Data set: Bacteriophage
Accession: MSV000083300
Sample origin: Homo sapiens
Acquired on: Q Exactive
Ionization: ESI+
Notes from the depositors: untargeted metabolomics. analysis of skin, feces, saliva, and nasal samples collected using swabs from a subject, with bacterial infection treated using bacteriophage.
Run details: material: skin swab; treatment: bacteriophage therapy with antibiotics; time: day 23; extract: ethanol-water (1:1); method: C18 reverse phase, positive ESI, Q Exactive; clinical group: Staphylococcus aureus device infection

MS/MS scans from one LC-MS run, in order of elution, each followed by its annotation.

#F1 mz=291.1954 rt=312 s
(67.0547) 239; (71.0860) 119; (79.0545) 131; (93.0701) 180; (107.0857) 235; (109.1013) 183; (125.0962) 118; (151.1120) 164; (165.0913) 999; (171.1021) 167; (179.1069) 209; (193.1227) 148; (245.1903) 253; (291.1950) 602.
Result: Composition C18H27O3+; not identified further.
Fragment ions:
67.0547 C5H7+
71.0860 C5H11+
79.0545 C6H7+
93.0701 C7H9+ (loss of C11H18O3)
107.0857 C8H11+ (loss of C10H16O3)
109.1013 C8H13+ (loss of C10H14O3)
125.0962 C8H13O+ (loss of C10H14O2)
151.1120 C10H15O+ (loss of C8H12O2)
165.0913 C10H13O2+ (loss of C8H14O)
171.1021 C9H15O3+ (loss of C9H12)
179.1069 C11H15O2+ (loss of C7H12O)
193.1227 C12H17O2+ (loss of C6H10O)
245.1903 C17H25O+ (loss of CH2O2)
291.1950 C18H27O3+ precursor

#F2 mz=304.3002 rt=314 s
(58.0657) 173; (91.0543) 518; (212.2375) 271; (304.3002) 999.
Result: [M]+ of C21H38N: Benzododecinium, CCCCCCCCCCCC[N+](C)(C)Cc1ccccc1, or an isomer much like it. Likely class: Benzene and substituted derivatives.
Chance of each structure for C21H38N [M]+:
97% Benzododecinium, CCCCCCCCCCCC[N+](C)(C)Cc1ccccc1
3% not listed
Fragment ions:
58.0657 C3H8N+
91.0543 C7H7+
212.2375 C14H30N+ (loss of C7H8)
304.3002 C21H38N+ precursor

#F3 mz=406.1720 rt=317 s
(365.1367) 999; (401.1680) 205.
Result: Unassigned.

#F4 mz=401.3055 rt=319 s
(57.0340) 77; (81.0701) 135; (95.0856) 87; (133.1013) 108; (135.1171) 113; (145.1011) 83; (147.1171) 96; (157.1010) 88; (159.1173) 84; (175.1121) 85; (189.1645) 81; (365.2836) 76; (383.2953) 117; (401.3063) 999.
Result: Composition C26H41O3+; not identified further. Likely class: Steroids and steroid derivatives.
Chance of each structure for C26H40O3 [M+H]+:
7% CCC(=O)CCC(C)C1CCC2C3CCC4=CC(=O)CCC4(C)C3(O)CCC12C
6% CCC(=O)CCC(C)C1CCC2C3C(=O)C=C4CC(O)CCC4(C)C3CCC12C (in silico)
87% not listed
Fragment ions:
57.0340 C3H5O+
81.0701 C6H9+
95.0856 C7H11+
133.1013 C10H13+
135.1171 C10H15+
145.1011 C11H13+
147.1171 C11H15+
157.1010 C12H13+
159.1173 C12H15+
175.1121 C12H15O+
189.1645 C14H21+
365.2836 C26H37O+ (loss of 2 H2O)
383.2953 C26H39O2+ (loss of H2O)
401.3063 C26H41O3+ precursor

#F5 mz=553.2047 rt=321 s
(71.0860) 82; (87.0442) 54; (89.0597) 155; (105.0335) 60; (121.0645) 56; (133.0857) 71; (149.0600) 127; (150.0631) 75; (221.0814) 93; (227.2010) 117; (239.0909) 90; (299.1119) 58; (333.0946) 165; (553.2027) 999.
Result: C28H34NaO10+; most likely C28H34O10 as [M+Na]+. No structure assigned. Likely class: Benzene and substituted derivatives. Another ion of the same compound would help confirm this.
Fragment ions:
71.0860 C5H11+
87.0442 C4H7O2+
89.0597 C4H9O2+
105.0335 C7H5O+
121.0645 C8H9O+
133.0857 C6H13O3+
149.0600 C9H9O2+
221.0814 C12H13O4+
227.2010 C14H27O2+
239.0909 C12H15O5+
299.1119 C14H19O7+
333.0946 C15H18NaO7+
553.2027 C28H34NaO10+ precursor

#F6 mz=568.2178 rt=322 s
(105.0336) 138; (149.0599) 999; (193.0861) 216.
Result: C30H34NO10+; most likely C30H30O10 as [M+NH4]+. No structure assigned.
Chance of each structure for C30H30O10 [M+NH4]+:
19% O=C(OCCOCCOC(=O)c1ccccc1C(=O)OCCOCCOC(=O)c1ccccc1)c1ccccc1 (in silico)
81% not listed
Fragment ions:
105.0336 C7H5O+
149.0599 C9H9O2+
193.0861 C11H13O3+

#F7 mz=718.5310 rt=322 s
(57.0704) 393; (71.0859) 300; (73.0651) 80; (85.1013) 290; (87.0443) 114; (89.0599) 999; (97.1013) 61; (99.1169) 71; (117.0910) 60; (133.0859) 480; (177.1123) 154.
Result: C35H76NO13+; most likely C35H72O13 as [M+NH4]+. No structure assigned. Likely class: Organooxygen compounds.
Chance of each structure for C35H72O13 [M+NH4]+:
48% CCCCCCCCCCCOCCOCCOCCOCCOCCOCCOCCOCCOCCOCCOCCOCCO
52% not listed
Fragment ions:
57.0704 C4H9+
71.0859 C5H11+
73.0651 C4H9O+
85.1013 C6H13+
87.0443 C4H7O2+
89.0599 C4H9O2+
97.1013 C7H13+
99.1169 C7H15+
117.0910 C6H13O2+
133.0859 C6H13O3+
177.1123 C8H17O4+

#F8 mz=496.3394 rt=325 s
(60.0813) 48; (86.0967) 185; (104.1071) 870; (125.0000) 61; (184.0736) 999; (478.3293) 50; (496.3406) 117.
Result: Lipid: LPC 16:0 (C24H50NO7P, [M+H]+).
Fragment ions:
60.0813 C3H10N+
86.0967 C5H12N+
104.1071 C5H14NO+
125.0000 C2H6O4P+
184.0736 C5H15NO4P+
478.3293 C24H49NO6P+ (loss of H2O)
496.3406 C24H51NO7P+ precursor

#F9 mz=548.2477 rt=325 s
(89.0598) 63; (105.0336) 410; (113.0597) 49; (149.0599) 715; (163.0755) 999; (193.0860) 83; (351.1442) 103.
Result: C28H38NO10+; most likely C28H34O10 as [M+NH4]+. No structure assigned. Likely class: Benzene and substituted derivatives.
Fragment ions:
89.0598 C4H9O2+
105.0336 C7H5O+
113.0597 C6H9O2+
149.0599 C9H9O2+
163.0755 C10H11O2+
193.0860 C11H13O3+
351.1442 C18H23O7+ (loss of C10H15NO3)

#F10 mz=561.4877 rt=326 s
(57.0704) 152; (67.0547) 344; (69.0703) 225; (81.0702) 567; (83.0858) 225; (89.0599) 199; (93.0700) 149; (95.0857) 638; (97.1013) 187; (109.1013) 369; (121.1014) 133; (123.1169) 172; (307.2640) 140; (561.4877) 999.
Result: Composition C36H65O4+; not identified further.
Fragment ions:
57.0704 C4H9+
67.0547 C5H7+
69.0703 C5H9+
81.0702 C6H9+
83.0858 C6H11+
93.0700 C7H9+
95.0857 C7H11+
97.1013 C7H13+
109.1013 C8H13+
121.1014 C9H13+
123.1169 C9H15+
307.2640 C20H35O2+
561.4877 C36H65O4+ precursor

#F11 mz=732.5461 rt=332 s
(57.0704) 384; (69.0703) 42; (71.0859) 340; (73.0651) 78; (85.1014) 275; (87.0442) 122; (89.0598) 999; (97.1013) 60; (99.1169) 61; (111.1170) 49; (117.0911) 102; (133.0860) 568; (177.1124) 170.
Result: C36H78NO13+; most likely C36H74O13 as [M+NH4]+. No structure assigned. Likely class: Organooxygen compounds.
Chance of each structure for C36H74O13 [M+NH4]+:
46% CCCCCCCCCCCCOCCOCCOCCOCCOCCOCCOCCOCCOCCOCCOCCOCCO
54% not listed
Fragment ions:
57.0704 C4H9+
69.0703 C5H9+
71.0859 C5H11+
73.0651 C4H9O+
85.1014 C6H13+
87.0442 C4H7O2+
89.0598 C4H9O2+
97.1013 C7H13+
99.1169 C7H15+
111.1170 C8H15+
117.0911 C6H13O2+
133.0860 C6H13O3+
177.1124 C8H17O4+

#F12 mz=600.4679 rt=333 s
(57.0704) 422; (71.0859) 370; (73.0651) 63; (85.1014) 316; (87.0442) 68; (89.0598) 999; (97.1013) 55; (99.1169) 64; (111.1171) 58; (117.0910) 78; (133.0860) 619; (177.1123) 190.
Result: C30H62O10, seen as [M+NH4]+. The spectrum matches Polidocanol, CCCCCCCCCCCCOCCOCCOCCOCCOCCOCCOCCOCCOCCO (MSI level 2). Chain isomers are possible. Class: Organooxygen compounds.
Fragment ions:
57.0704 C4H9+
71.0859 C5H11+
73.0651 C4H9O+
85.1014 C6H13+
87.0442 C4H7O2+
89.0598 C4H9O2+
97.1013 C7H13+
99.1169 C7H15+
111.1171 C8H15+
117.0910 C6H13O2+
133.0860 C6H13O3+
177.1123 C8H17O4+

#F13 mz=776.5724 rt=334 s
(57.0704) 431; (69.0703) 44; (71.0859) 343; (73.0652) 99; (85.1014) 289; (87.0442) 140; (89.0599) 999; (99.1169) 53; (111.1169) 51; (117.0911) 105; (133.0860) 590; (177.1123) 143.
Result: C38H82NO14+; most likely C38H78O14 as [M+NH4]+. No structure assigned. Likely class: Organooxygen compounds.
Chance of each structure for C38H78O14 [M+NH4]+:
47% CCCCCCCCCCCCOCCOCCOCCOCCOCCOCCOCCOCCOCCOCCOCCOCCOCCO
53% not listed
Fragment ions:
57.0704 C4H9+
69.0703 C5H9+
71.0859 C5H11+
73.0652 C4H9O+
85.1014 C6H13+
87.0442 C4H7O2+
89.0599 C4H9O2+
99.1169 C7H15+
111.1169 C8H15+
117.0911 C6H13O2+
133.0860 C6H13O3+
177.1123 C8H17O4+

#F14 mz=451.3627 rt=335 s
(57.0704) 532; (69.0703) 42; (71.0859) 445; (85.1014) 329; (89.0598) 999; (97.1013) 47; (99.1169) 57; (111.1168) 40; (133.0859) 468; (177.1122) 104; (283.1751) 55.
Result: Composition C24H51O7+; not identified further. Likely class: Organooxygen compounds.
Fragment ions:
57.0704 C4H9+
69.0703 C5H9+
71.0859 C5H11+
85.1014 C6H13+
97.1013 C7H13+
99.1169 C7H15+
111.1168 C8H15+
283.1751 C12H27O7+ (loss of C12H24)

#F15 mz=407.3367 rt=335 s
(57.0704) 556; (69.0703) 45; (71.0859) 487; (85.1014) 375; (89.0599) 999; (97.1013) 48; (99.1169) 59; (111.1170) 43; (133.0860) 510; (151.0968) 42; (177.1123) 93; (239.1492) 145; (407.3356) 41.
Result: C22H46O6, seen as [M+H]+. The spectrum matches Laureth-5, C(COCCOCCOCCO)OCCOCCCCCCCCCCCC (MSI level 2). Chain, branch and double-bond positions are not determined. Belongs to Organooxygen compounds.
Fragment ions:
57.0704 C4H9+
69.0703 C5H9+
71.0859 C5H11+
85.1014 C6H13+
97.1013 C7H13+
99.1169 C7H15+
111.1170 C8H15+
151.0968 C6H15O4+
239.1492 C10H23O6+ (loss of C12H24)
407.3356 C22H47O6+ precursor

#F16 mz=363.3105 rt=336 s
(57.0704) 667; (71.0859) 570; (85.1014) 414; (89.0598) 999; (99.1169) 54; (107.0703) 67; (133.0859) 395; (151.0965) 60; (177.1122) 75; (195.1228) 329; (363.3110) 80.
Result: Neutral formula C20H42O5 ([M+H]+); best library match 3,6,9,12-Tetraoxatetracosan-1-ol, SMILES C(CCCCCCCCCC)COCCOCCOCCOCCO. The spectrum does not place double bonds or branches.
Fragment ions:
57.0704 C4H9+
71.0859 C5H11+
85.1014 C6H13+
99.1169 C7H15+
107.0703 C4H11O3+
151.0965 C6H15O4+
195.1228 C8H19O5+ (loss of C12H24)
363.3110 C20H43O5+ precursor

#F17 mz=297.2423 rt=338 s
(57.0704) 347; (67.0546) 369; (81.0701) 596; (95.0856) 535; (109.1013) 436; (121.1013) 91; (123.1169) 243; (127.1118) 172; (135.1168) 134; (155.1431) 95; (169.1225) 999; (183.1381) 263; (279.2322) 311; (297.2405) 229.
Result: Composition C18H33O3+; not identified further.
Fragment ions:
57.0704 C4H9+
67.0546 C5H7+
81.0701 C6H9+
95.0856 C7H11+
109.1013 C8H13+ (loss of C10H20O3)
121.1013 C9H13+ (loss of C9H20O3)
123.1169 C9H15+ (loss of C9H18O3)
127.1118 C8H15O+ (loss of C10H18O2)
135.1168 C10H15+ (loss of C8H18O3)
155.1431 C10H19O+ (loss of C8H14O2)
169.1225 C10H17O2+ (loss of C8H16O)
183.1381 C11H19O2+ (loss of C7H14O)
279.2322 C18H31O2+ (loss of H2O)
297.2405 C18H33O3+ precursor

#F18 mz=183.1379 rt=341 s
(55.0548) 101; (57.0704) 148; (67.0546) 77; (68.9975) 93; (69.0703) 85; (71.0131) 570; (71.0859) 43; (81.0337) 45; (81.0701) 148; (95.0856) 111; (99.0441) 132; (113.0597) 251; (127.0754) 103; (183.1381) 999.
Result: Composition C11H19O2+; not identified further.
Fragment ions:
55.0548 C4H7+ (loss of C7H12O2)
57.0704 C4H9+ (loss of C7H10O2)
67.0546 C5H7+ (loss of C6H12O2)
68.9975 C3HO2+ (loss of C8H18)
69.0703 C5H9+ (loss of C6H10O2)
71.0131 C3H3O2+ (loss of C8H16)
71.0859 C5H11+ (loss of C6H8O2)
81.0337 C5H5O+ (loss of C6H14O)
81.0701 C6H9+ (loss of C5H10O2)
95.0856 C7H11+ (loss of C4H8O2)
99.0441 C5H7O2+ (loss of C6H12)
113.0597 C6H9O2+ (loss of C5H10)
127.0754 C7H11O2+ (loss of C4H8)
183.1381 C11H19O2+ precursor

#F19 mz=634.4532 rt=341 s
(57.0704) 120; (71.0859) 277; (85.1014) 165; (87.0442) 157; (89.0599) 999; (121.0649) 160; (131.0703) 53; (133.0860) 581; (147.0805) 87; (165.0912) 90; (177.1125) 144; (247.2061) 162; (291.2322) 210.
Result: [M+NH4]+ of Nonoxynol-9 (C33H60O10); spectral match. CCCCCCCCCc1ccc(OCCOCCOCCOCCOCCOCCOCCOCCOCCO)cc1. Class: Benzenoids / Phenol ethers.
Fragment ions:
57.0704 C4H9+ (piece *CCCC)
71.0859 C5H11+ (piece *CCCCC)
85.1014 C6H13+ (piece *CCCCCC)
87.0442 C4H7O2+
89.0599 C4H9O2+ (piece *CCOCCO)
121.0649 C8H9O+
131.0703 C6H11O3+
133.0860 C6H13O3+ (piece *CCOCCOCCO)
147.0805 C10H11O+
165.0912 C10H13O2+
177.1125 C8H17O4+ (piece *CCOCCOCCOCCO)
247.2061 C17H27O+ (piece *CCOc1ccc(CCCCCCCCC)cc1)
291.2322 C19H31O2+ (piece *CCOCCOc1ccc(CCCCCCCCC)cc1)

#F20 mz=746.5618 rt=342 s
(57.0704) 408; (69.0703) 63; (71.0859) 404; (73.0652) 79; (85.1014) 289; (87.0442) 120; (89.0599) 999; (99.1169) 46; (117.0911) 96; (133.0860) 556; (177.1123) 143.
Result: C37H80NO13+; most likely C37H76O13 as [M+NH4]+. No structure assigned. Likely class: Organooxygen compounds.
Chance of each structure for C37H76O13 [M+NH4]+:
30% CCCCCCCCCCCCCOCCOCCOCCOCCOCCOCCOCCOCCOCCOCCOCCOCCO
6% CC(C)CCCCCCCCCCOCCOCCOCCOCCOCCOCCOCCOCCOCCOCCOCCOCCO
64% not listed
Fragment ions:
57.0704 C4H9+
69.0703 C5H9+
71.0859 C5H11+
73.0652 C4H9O+
85.1014 C6H13+
87.0442 C4H7O2+
89.0599 C4H9O2+
99.1169 C7H15+
117.0911 C6H13O2+
133.0860 C6H13O3+
177.1123 C8H17O4+

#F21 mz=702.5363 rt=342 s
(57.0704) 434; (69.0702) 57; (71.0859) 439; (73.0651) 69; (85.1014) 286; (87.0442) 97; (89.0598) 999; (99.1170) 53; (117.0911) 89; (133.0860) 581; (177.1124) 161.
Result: C35H76NO12+; most likely C35H72O12 as [M+NH4]+. No structure assigned. Likely class: Organooxygen compounds.
Chance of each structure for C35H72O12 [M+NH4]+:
30% CCCCCCCCCCCCCOCCOCCOCCOCCOCCOCCOCCOCCOCCOCCOCCO
8% CC(C)CCCCCCCCCCOCCOCCOCCOCCOCCOCCOCCOCCOCCOCCOCCO
62% not listed
Fragment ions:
57.0704 C4H9+
69.0702 C5H9+
71.0859 C5H11+
73.0651 C4H9O+
85.1014 C6H13+
87.0442 C4H7O2+
89.0598 C4H9O2+
99.1170 C7H15+
117.0911 C6H13O2+
133.0860 C6H13O3+
177.1124 C8H17O4+

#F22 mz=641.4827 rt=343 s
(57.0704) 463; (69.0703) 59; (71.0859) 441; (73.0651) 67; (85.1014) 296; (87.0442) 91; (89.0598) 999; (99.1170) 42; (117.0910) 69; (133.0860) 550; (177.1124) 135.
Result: Composition C33H69O11+; not identified further. Likely class: Organooxygen compounds.
Fragment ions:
57.0704 C4H9+
69.0703 C5H9+
71.0859 C5H11+
73.0651 C4H9O+
85.1014 C6H13+
87.0442 C4H7O2+
89.0598 C4H9O2+
99.1170 C7H15+
117.0910 C6H13O2+
133.0860 C6H13O3+
177.1124 C8H17O4+

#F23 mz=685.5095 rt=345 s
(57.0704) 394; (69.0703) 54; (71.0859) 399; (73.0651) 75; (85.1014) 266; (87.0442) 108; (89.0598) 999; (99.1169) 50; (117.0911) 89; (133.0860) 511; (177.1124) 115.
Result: Composition C35H73O12+; not identified further. Likely class: Organooxygen compounds.
Fragment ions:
57.0704 C4H9+
69.0703 C5H9+
71.0859 C5H11+
73.0651 C4H9O+
85.1014 C6H13+
87.0442 C4H7O2+
89.0598 C4H9O2+
99.1169 C7H15+
117.0911 C6H13O2+
133.0860 C6H13O3+
177.1124 C8H17O4+

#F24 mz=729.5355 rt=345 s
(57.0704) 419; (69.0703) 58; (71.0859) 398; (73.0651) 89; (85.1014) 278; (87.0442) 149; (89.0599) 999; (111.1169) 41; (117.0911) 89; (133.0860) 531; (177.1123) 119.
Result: Composition C37H77O13+; not identified further. Likely class: Organooxygen compounds.
Fragment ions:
57.0704 C4H9+
69.0703 C5H9+
71.0859 C5H11+
73.0651 C4H9O+
85.1014 C6H13+
87.0442 C4H7O2+
89.0599 C4H9O2+
111.1169 C8H15+
117.0911 C6H13O2+
133.0860 C6H13O3+
177.1123 C8H17O4+

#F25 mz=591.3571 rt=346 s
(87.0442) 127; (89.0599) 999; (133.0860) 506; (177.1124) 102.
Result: Neutral formula C26H54O14 ([M+H]+); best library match HO-PEG13-OH, SMILES OCCOCCOCCOCCOCCOCCOCCOCCOCCOCCOCCOCCOCCO. Regioisomers cannot be ruled out by MS2.
Fragment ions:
87.0442 C4H7O2+
89.0599 C4H9O2+ (piece *CCOCCO)
133.0860 C6H13O3+ (piece *CCOCCOCCO)
177.1124 C8H17O4+ (piece *CCOCCOCCOCCO)

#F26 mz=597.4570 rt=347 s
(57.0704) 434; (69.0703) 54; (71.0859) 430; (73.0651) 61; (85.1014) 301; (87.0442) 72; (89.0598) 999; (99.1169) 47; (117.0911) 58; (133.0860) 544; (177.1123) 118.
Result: Composition C31H65O10+; not identified further. Likely class: Organooxygen compounds.
Fragment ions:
57.0704 C4H9+
69.0703 C5H9+
71.0859 C5H11+
73.0651 C4H9O+
85.1014 C6H13+
87.0442 C4H7O2+
89.0598 C4H9O2+
99.1169 C7H15+
117.0911 C6H13O2+
133.0860 C6H13O3+
177.1123 C8H17O4+

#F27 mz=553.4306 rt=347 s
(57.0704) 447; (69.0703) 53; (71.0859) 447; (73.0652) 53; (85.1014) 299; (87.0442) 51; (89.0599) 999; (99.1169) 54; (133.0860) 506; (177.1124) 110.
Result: Composition C29H61O9+; not identified further. Likely class: Organooxygen compounds.
Fragment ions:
57.0704 C4H9+
69.0703 C5H9+
71.0859 C5H11+
73.0652 C4H9O+
85.1014 C6H13+
87.0442 C4H7O2+
89.0599 C4H9O2+
99.1169 C7H15+
133.0860 C6H13O3+
177.1124 C8H17O4+

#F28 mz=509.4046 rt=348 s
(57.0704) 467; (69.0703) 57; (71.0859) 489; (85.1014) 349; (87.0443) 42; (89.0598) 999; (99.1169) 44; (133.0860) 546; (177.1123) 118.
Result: C27H57O8+; most likely C27H56O8 as [M+H]+. No structure assigned. Likely class: Organooxygen compounds.
Chance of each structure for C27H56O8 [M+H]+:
30% CCCCCCCCCCCCCOCCOCCOCCOCCOCCOCCOCCO
10% CC(C)CCCCCCCCCCOCCOCCOCCOCCOCCOCCOCCO
60% not listed
Fragment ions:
57.0704 C4H9+
69.0703 C5H9+
71.0859 C5H11+
85.1014 C6H13+
87.0443 C4H7O2+
99.1169 C7H15+

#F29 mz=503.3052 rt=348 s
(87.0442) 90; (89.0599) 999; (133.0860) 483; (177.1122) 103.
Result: [M+H]+, C22H46O12, OCCOCCOCCOCCOCCOCCOCCOCCOCCOCCOCCO, undecaethylene glycol [level 2]. Belongs to Organic oxygen compounds / Organooxygen compounds.
Fragment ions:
87.0442 C4H7O2+
89.0599 C4H9O2+ (piece *CCOCCO)
133.0860 C6H13O3+ (piece *CCOCCOCCO)
177.1122 C8H17O4+ (piece *CCOCCOCCOCCO)

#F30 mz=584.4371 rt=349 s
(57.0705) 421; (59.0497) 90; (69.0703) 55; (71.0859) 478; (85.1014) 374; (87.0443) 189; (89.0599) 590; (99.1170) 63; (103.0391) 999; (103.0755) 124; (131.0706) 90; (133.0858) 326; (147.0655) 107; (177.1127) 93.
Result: C29H62NO10+; most likely C29H58O10 as [M+NH4]+. No structure assigned. Likely class: Carboxylic acids and derivatives.
Chance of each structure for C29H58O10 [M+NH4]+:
50% CCCCCCCCCCCCCOCCOCCOCCOCCOCCOCCOCCOCC(=O)O
50% not listed
Fragment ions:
57.0705 C4H9+
59.0497 C3H7O+
69.0703 C5H9+
71.0859 C5H11+
85.1014 C6H13+
87.0443 C4H7O2+
89.0599 C4H9O2+
99.1170 C7H15+
103.0391 C4H7O3+
103.0755 C5H11O2+
131.0706 C6H11O3+
133.0858 C6H13O3+
147.0655 C6H11O4+
177.1127 C8H17O4+

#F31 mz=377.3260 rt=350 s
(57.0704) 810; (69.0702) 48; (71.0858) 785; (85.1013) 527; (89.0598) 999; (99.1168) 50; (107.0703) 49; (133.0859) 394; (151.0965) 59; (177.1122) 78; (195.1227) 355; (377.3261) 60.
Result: Composition C21H45O5+; not identified further. Likely class: Organooxygen compounds.
Fragment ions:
57.0704 C4H9+
69.0702 C5H9+
71.0858 C5H11+
85.1013 C6H13+
99.1168 C7H15+
107.0703 C4H11O3+
151.0965 C6H15O4+
195.1227 C8H19O5+ (loss of C13H26)
377.3261 C21H45O5+ precursor

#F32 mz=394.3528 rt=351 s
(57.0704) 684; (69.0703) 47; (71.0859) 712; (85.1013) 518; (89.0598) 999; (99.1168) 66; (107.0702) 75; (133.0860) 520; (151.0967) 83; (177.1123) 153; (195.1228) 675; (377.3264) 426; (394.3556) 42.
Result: C21H48NO5+; most likely C21H44O5 as [M+NH4]+. No structure assigned. Likely class: Organooxygen compounds.
Chance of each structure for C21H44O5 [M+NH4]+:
30% 2-[2-[2-(2-tridecoxyethoxy)ethoxy]ethoxy]ethanol, CCCCCCCCCCCCCOCCOCCOCCOCCO
5% 2-[2-[2-[2-(11-methyldodecoxy)ethoxy]ethoxy]ethoxy]ethanol, CC(C)CCCCCCCCCCOCCOCCOCCOCCO
65% not listed
Fragment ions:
57.0704 C4H9+
69.0703 C5H9+
71.0859 C5H11+
85.1013 C6H13+
99.1168 C7H15+
107.0702 C4H11O3+
151.0967 C6H15O4+
195.1228 C8H19O5+ (loss of C13H29N)
377.3264 C21H45O5+ (loss of NH3)
394.3556 C21H48NO5+ precursor

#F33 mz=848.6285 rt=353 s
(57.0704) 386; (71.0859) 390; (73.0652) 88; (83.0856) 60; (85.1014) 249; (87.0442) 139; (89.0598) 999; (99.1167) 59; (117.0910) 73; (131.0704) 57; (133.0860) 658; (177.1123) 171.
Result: C42H90NO15+; most likely C42H86O15 as [M+NH4]+. No structure assigned. Likely class: Organooxygen compounds.
Chance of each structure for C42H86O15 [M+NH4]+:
30% CCCCCCCCCCCCCCOCCOCCOCCOCCOCCOCCOCCOCCOCCOCCOCCOCCOCCOCCO
70% not listed
Fragment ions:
57.0704 C4H9+
71.0859 C5H11+
73.0652 C4H9O+
83.0856 C6H11+
85.1014 C6H13+
87.0442 C4H7O2+
89.0598 C4H9O2+
99.1167 C7H15+
117.0910 C6H13O2+
131.0704 C6H11O3+
133.0860 C6H13O3+
177.1123 C8H17O4+
